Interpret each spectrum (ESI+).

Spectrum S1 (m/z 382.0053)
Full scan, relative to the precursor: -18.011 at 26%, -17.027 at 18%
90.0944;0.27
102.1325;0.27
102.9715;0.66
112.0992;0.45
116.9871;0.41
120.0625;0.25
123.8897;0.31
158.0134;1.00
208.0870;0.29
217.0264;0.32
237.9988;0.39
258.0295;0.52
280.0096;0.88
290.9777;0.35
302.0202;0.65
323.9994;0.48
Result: No annotation. Observed at 14.7 min. Energy setting: 35.

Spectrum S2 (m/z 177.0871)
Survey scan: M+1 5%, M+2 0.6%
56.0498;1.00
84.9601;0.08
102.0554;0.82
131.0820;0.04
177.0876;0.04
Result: Likely formula C6H12N2O4 ([M+H]+, ion C6H13N2O4+). Class: Carboxylic acids and derivatives. Observed at 14.6 min. Energy setting: 35.
Peaks:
  177.0876: C6H13N2O4+ precursor
  131.0820: C5H11N2O2+
  102.0554: C4H8NO2+
  56.0498: C3H6N+
Chance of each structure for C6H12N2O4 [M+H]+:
  Ethylenediaminediacetic acid, O=C(O)CNCCNCC(=O)O, p=41%
  2-[2-aminoethyl(carboxymethyl)amino]acetic acid, NCCN(CC(=O)O)CC(=O)O, p=11%
  something else, p=48%

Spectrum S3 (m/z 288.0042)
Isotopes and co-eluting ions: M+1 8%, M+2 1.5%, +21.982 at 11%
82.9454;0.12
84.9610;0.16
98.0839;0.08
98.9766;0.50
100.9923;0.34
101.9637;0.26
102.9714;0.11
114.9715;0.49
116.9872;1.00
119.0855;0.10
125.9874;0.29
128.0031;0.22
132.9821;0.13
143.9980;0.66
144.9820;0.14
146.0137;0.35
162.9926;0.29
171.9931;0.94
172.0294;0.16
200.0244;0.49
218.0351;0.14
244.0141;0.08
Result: No annotation. Observed at 14.7 min. Energy setting: 35.

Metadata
Mass spectrometer: Thermo Orbitrap ID-X tribrid
Run type: pooled QC
Sample metadata: chromatography: Reversed phase; Thermo Accucore C18 (100 2.1mm, 2.6um); material: Blood (plasma)
Data set: Metabolomics of COVID patients
Repository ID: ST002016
